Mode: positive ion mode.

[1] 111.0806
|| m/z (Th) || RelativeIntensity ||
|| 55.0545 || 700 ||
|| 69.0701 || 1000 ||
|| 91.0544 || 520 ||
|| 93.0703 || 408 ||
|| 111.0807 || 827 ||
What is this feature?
Likely formula C7H10O ([M+H]+, ion C7H11O+). Estimated probability 0.97. Retention 6.4 min. Collision energy 35.
Peaks: 55.0545 = C4H7+ loss of C3H4O | 69.0701 = C5H9+ loss of C2H2O | 93.0703 = C7H9+ loss of H2O | 111.0807 = precursor

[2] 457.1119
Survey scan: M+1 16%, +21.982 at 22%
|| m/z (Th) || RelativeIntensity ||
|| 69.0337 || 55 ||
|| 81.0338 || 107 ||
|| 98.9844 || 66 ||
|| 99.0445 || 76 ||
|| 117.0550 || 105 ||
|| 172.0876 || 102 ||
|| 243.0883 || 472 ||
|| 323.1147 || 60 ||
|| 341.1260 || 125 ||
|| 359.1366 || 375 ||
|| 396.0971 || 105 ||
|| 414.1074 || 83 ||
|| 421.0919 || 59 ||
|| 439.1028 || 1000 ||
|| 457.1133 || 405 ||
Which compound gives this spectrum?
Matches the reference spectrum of flavin mononucleotide. Formula C17H21N4O9P, ion [M+H]+, structure Cc1cc2nc3c(=O)[nH]c(=O)nc-3n(CC(O)C(O)C(O)COP(=O)(O)O)c2cc1C. Class: Flavin nucleotides. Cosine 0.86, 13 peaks. Retention 6.6 min. Collision energy 35.
Peaks: 69.0337 = C4H5O+ | 81.0338 = C5H5O+ | 98.9844 = H4O4P+ | 99.0445 = C5H7O2+ | 117.0550 = C5H9O3+ | 172.0876 = C10H10N3+ | 359.1366 = C17H19N4O5+ loss of H3PO4 | 396.0971 = C16H19N3O7P+ loss of CH3NO2 | 414.1074 = C16H21N3O8P+ loss of HNCO | 421.0919 = C17H18N4O7P+ loss of 2 H2O | 439.1028 = C17H20N4O8P+ loss of H2O | 457.1133 = precursor

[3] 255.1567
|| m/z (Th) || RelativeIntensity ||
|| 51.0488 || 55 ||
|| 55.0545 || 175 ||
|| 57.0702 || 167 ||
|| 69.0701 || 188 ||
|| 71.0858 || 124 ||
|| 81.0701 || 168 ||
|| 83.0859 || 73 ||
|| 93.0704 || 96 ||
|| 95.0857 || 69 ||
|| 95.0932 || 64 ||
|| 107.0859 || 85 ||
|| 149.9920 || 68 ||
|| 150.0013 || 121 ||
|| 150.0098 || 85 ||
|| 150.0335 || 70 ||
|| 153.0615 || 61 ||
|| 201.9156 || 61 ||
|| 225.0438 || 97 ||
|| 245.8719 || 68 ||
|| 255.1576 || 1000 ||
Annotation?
Composition C12H24NaO4+; not identified further. This ion alone may not settle the call. Estimated probability 0.96. Retention 6.8 min. Collision energy 35.
Peaks: 55.0545 = C4H7+ | 57.0702 = C4H9+ loss of C8H15NaO4 | 69.0701 = C5H9+ loss of C7H15NaO4 | 71.0858 = C5H11+ loss of C7H13NaO4 | 81.0701 = C6H9+ loss of C6H15NaO4 | 83.0859 = C6H11+ loss of C6H13NaO4 | 93.0704 = C7H9+ loss of C5H15NaO4 | 95.0857 = C7H11+ loss of C5H13NaO4 | 107.0859 = C8H11+ loss of C4H13NaO4 | 255.1576 = precursor

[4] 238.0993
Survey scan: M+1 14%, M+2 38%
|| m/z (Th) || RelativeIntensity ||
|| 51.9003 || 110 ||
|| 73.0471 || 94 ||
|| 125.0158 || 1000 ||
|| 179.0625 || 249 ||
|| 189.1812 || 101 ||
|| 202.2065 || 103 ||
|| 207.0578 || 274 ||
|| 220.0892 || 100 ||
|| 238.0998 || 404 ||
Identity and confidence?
C13H16ClNO, seen as [M+H]+; assigned to Ketamine, CNC1(c2ccccc2Cl)CCCCC1=O. Class: Benzene and substituted derivatives. Estimated probability 0.91. Retention 7.0 min. Collision energy 35.
Peaks: 125.0158 = C7H6Cl+ chlorobenzyl | 179.0625 = C11H12Cl+ loss of C2H5NO | 207.0578 = C12H12ClO+ loss of CH5N | 220.0892 = C13H15ClN+ loss of H2O | 238.0998 = precursor
Chance of each structure for C13H16ClNO [M+H]+: Ketamine, CNC1(c2ccccc2Cl)CCCCC1=O 0.91 | not listed 0.09

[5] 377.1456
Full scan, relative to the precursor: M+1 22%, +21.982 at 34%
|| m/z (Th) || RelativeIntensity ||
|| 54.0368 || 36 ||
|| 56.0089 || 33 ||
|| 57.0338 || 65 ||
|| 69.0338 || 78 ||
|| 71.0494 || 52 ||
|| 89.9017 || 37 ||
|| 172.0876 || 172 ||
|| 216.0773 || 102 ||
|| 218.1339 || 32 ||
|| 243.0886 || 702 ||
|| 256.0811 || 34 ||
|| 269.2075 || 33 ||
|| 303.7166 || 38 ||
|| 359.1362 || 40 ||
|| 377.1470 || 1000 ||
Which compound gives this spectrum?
Level 3: C17H20N4O6 | [M+H]+ | Riboflavin or isomer | Cc1cc2nc3c(=O)[nH]c(=O)nc-3n(CC(O)C(O)C(O)CO)c2cc1C. (Organoheterocyclic compounds > Pteridines and derivatives). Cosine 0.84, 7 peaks. Retention 7.2 min. Collision energy 35.
Peaks: 57.0338 = C3H5O+ | 69.0338 = C4H5O+ | 71.0494 = C4H7O+ | 172.0876 = C10H10N3+ | 216.0773 = C11H10N3O2+ loss of C6H11NO4 | 243.0886 = C12H11N4O2+ loss of C5H10O4 | 359.1362 = C17H19N4O5+ loss of H2O | 377.1470 = precursor

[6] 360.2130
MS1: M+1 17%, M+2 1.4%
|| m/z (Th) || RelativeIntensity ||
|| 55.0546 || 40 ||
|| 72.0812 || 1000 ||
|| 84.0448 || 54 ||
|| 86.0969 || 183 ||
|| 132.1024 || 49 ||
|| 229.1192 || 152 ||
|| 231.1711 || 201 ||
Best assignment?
Likely formula C16H29N3O6 ([M+H]+, ion C16H30N3O6+). Class: Carboxylic acids and derivatives. Estimated probability 1.00. Retention 7.2 min. Collision energy 35.
Peaks: 55.0546 = C4H7+ | 72.0812 = C4H10N+ | 84.0448 = C4H6NO+ | 86.0969 = C5H12N+ | 132.1024 = C6H14NO2+ | 229.1192 = C10H17N2O4+ loss of C6H13NO2 | 231.1711 = C11H23N2O3+ loss of C5H7NO3

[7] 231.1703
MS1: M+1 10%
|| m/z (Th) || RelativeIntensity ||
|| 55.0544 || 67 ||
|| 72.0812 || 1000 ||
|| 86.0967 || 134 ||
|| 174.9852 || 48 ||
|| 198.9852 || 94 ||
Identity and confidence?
Likely formula C11H22N2O3 ([M+H]+, ion C11H23N2O3+). Class: Carboxylic acids and derivatives. Estimated probability 0.98. Retention 7.7 min. Collision energy 35.
Peaks: 55.0544 = C4H7+ loss of C7H16N2O3 | 72.0812 = C4H10N+ loss of C7H13NO3 | 86.0967 = C5H12N+ loss of C6H11NO3
Chance of each structure for C11H22N2O3 [M+H]+: Valylleucine, CC(C)CC(NC(=O)C(N)C(C)C)C(=O)O 0.08 | ValylIsoleucine, CCC(C)C(NC(=O)C(N)C(C)C)C(=O)O 0.05 | not listed 0.87

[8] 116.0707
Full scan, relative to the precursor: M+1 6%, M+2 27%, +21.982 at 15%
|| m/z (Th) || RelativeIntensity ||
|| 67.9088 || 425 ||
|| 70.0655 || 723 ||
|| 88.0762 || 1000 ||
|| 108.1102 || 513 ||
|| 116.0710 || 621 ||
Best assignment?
Composition C5H10NO2+; not identified further. Estimated probability 1.00. Retention 7.8 min. Collision energy 35.
Peaks: 70.0655 = C4H8N+ loss of CH2O2 | 88.0762 = C4H10NO+ loss of CO | 116.0710 = precursor
Chance of each structure: N-Formylmorpholine, O=CN1CCOCC1 as [M+H]+ 0.05 | N-Lactoyl ethanolamine, CC(O)C(=O)NCCO as [M+H-H2O]+ 0.04 | 2-methyl-1,3-oxazolidine-3-carbaldehyde, CC1OCCN1C=O as [M+H]+ 0.03 | not listed 0.88

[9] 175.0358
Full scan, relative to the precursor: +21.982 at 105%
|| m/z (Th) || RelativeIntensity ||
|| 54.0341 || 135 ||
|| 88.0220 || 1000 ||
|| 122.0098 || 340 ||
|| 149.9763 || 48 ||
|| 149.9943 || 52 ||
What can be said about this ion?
Composition C6H11N2S2+; not identified further. Estimated probability 1.00. Retention 8.0 min. Collision energy 35.
Peaks: 54.0341 = C3H4N+ loss of C3H7NS2 | 88.0220 = C3H6NS+ loss of C3H5NS | 122.0098 = C3H8NS2+ loss of C3H3N

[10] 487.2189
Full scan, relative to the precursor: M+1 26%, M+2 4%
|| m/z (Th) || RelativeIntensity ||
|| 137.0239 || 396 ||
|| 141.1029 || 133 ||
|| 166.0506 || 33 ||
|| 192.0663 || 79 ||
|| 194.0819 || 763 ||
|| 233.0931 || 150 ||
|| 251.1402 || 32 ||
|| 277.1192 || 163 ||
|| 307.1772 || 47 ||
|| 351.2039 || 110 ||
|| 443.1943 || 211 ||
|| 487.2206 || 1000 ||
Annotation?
Likely formula C24H30N4O7 ([M+H]+, ion C24H31N4O7+). Class: Benzene and substituted derivatives. Estimated probability 0.96. Retention 8.1 min. Collision energy 35.
Peaks: 137.0239 = C7H5O3+ | 141.1029 = C7H13N2O+ | 166.0506 = C8H8NO3+ | 192.0663 = C10H10NO3+ | 194.0819 = C10H12NO3+ | 233.0931 = C12H13N2O3+ | 251.1402 = C13H19N2O3+ | 277.1192 = C14H17N2O4+ | 351.2039 = C17H27N4O4+ loss of C7H4O3 | 443.1943 = C22H27N4O6+ loss of C2H4O | 487.2206 = precursor
Chance of each structure: CC1OC(c2cccc(O)c2O)=NC1C(=O)NCCCNCCCNC(=O)c1cccc(O)c1O as [M+H]+ (in silico) 0.19 | CC(O)C(NC(=O)c1cccc(O)c1O)C(=O)NCCCNCCCNC(=O)c1cccc(O)c1O as [M+H-H2O]+ 0.06 | not listed 0.75

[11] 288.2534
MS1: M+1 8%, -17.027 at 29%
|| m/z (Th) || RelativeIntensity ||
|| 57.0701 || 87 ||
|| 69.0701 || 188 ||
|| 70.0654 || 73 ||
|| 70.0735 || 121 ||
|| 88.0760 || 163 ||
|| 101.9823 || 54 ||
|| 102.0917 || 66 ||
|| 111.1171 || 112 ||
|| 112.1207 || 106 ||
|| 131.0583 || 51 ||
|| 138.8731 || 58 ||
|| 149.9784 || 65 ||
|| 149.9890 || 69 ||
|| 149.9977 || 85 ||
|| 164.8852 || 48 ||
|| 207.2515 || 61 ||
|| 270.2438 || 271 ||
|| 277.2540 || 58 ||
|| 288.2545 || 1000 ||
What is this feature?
Composition C16H34NO3+; not identified further. Estimated probability 0.99. Retention 8.2 min. Collision energy 35.
Peaks: 57.0701 = C4H9+ | 69.0701 = C5H9+ | 111.1171 = C8H15+ loss of C8H19NO3 | 270.2438 = C16H32NO2+ loss of H2O | 288.2545 = precursor

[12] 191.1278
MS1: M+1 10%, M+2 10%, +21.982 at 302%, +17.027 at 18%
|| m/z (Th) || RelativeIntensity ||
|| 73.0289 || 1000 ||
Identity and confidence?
Likely formula C9H18O4 ([M+H]+, ion C9H19O4+). Class: Carboxylic acids and derivatives. Estimated probability 0.95. Retention 8.7 min. Collision energy 35.
Peaks: 73.0289 = C3H5O2+ loss of C6H14O2
Chance of each structure for C9H18O4 [M+H]+: 2-(2-butoxyethoxy)ethyl formate, CCCCOCCOCCOC=O 0.26 | not listed 0.74

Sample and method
Organism or sample type: Vibrio cholerae
MS platform: Thermo Fusion Orbitrap
Study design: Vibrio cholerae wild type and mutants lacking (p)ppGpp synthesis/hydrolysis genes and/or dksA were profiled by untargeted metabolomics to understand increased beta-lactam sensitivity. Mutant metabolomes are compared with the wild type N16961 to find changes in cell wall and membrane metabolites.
Material: bacterial cells
Method: rp pos
Strain: N16961 background
Sample: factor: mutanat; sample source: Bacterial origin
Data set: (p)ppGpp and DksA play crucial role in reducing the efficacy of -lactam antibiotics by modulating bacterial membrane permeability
